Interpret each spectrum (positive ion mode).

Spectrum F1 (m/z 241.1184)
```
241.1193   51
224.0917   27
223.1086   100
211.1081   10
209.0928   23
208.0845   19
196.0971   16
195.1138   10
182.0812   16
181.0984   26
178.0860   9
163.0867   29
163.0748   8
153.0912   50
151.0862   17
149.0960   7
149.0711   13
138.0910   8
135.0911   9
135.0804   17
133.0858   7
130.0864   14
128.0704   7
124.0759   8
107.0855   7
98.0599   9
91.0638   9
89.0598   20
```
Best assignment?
Likely formula C11H16N2O4 ([M+H]+, ion C11H17N2O4+). (p = 0.85). It comes off at 133 s.
Peak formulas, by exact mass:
  89.0598 C4H9O2+ (loss of C7H8N2O2)
  98.0599 C5H8NO+ (loss of C6H9NO3)
  107.0855 C8H11+ (loss of C3H6N2O4)
  124.0759 C7H10NO+ (loss of C4H7NO3)
  128.0704 C6H10NO2+ (loss of C5H7NO2)
  130.0864 C6H12NO2+ (loss of C5H5NO2)
  133.0858 C6H13O3+ (loss of C5H4N2O)
  135.0804 C9H11O+ (loss of C2H6N2O3)
  135.0911 C8H11N2+ (loss of C3H6O4)
  138.0910 C8H12NO+ (loss of C3H5NO3)
  149.0711 C8H9N2O+ (loss of C3H8O3)
  149.0960 C10H13O+ (loss of CH4N2O3)
  151.0862 C8H11N2O+ (loss of C3H6O3)
  153.0912 C9H13O2+ (loss of C2H4N2O2)
  163.0748 C10H11O2+ (loss of CH6N2O2)
  163.0867 C9H11N2O+ (loss of C2H6O3)
  178.0860 C10H12NO2+ (loss of CH5NO2)
  182.0812 C9H12NO3+ (loss of C2H5NO)
  195.1138 C10H15N2O2+ (loss of CH2O2)
  196.0971 C10H14NO3+ (loss of CH3NO)
  208.0845 C10H12N2O3+•
  209.0928 C10H13N2O3+ (loss of CH4O)
  211.1081 C10H15N2O3+ (loss of CH2O)
  223.1086 C11H15N2O3+ (loss of H2O)
  224.0917 C11H14NO4+ (loss of NH3)
  241.1193 precursor

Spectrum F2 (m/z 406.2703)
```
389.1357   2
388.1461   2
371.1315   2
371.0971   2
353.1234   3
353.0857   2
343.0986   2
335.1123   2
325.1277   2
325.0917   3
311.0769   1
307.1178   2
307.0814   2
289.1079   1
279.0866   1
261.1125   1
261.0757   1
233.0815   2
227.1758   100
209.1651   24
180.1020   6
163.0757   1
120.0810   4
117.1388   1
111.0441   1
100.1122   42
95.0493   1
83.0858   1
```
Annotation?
Likely formula C22H35N3O4 ([M+H]+, ion C22H36N3O4+). (p = 0.95). It comes off at 169 s.
Peak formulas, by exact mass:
  100.1122 C6H14N+
  120.0810 C8H10N+
  180.1020 C10H14NO2+
  209.1651 C12H21N2O+ (loss of C10H15NO3)
  227.1758 C12H23N2O2+ (loss of C10H13NO2)

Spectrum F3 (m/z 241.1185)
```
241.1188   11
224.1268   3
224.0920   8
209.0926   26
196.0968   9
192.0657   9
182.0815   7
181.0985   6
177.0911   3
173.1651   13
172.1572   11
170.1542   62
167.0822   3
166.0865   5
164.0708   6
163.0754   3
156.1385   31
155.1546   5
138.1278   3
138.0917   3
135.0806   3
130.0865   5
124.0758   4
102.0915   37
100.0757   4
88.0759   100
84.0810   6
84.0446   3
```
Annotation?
The ion is C11H17N2O4+. (p = 0.90). It comes off at 175 s.
Peak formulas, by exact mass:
  84.0810 C5H10N+ (loss of C6H7NO4)
  88.0759 C4H10NO+ (loss of C7H7NO3)
  102.0915 C5H12NO+ (loss of C6H5NO3)
  124.0758 C7H10NO+ (loss of C4H7NO3)
  130.0865 C6H12NO2+ (loss of C5H5NO2)
  164.0708 C9H10NO2+ (loss of C2H7NO2)
  166.0865 C9H12NO2+ (loss of C2H5NO2)
  182.0815 C9H12NO3+ (loss of C2H5NO)
  192.0657 C10H10NO3+ (loss of CH7NO)
  196.0968 C10H14NO3+ (loss of CH3NO)
  209.0926 C10H13N2O3+ (loss of CH4O)
  224.0920 C11H14NO4+ (loss of NH3)
  241.1188 precursor

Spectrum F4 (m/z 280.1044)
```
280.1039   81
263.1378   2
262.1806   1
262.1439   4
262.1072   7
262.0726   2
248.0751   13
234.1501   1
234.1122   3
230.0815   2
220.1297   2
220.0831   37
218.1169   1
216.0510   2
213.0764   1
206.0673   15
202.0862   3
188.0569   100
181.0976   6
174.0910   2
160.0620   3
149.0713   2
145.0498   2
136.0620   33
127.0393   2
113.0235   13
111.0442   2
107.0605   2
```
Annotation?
Likely formula C11H13N5O4 ([M+H]+, ion C11H14N5O4+). (p = 0.97). It comes off at 188 s.
Peak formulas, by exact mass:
  113.0235 C5H5O3+ (loss of C6H9N5O)
  136.0620 C5H6N5+ (loss of C6H8O4)
  181.0976 C9H13N2O2+ (loss of C2HN3O2)
  188.0569 C8H6N5O+ (loss of C3H8O3)
  206.0673 C8H8N5O2+ (loss of C3H6O2)
  220.0831 C9H10N5O2+ (loss of C2H4O2)
  280.1039 precursor
Possible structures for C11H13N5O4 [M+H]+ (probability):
  COC(=O)CC(Nc1ncnc2nc[nH]c12)C(=O)OC (in silico) 17%
  something else 83%

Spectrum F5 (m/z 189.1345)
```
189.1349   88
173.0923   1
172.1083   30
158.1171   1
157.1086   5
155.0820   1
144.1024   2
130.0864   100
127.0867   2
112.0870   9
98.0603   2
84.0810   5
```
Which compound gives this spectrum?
Likely formula C7H16N4O2 ([M+H]+, ion C7H17N4O2+). (p = 0.97). It comes off at 37 s.
Peak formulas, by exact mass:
  84.0810 C5H10N+ (loss of C2H7N3O2)
  112.0870 C5H10N3+ (loss of C2H7NO2)
  130.0864 C6H12NO2+ (loss of CH5N3)
  157.1086 C6H13N4O+ (loss of CH4O)
  172.1083 C7H14N3O2+ (loss of NH3)
  189.1349 precursor
Possible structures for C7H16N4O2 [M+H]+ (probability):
  Arginine methyl ester, COC(=O)C(N)CCCN=C(N)N 29%
  something else 71%

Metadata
Source given for the study: Ocean Environmental Samples
Mass spectrometer: Q Exactive
Study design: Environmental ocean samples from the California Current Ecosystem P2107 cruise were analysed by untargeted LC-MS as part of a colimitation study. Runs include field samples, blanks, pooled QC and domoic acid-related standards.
Method: Q Exactive
Data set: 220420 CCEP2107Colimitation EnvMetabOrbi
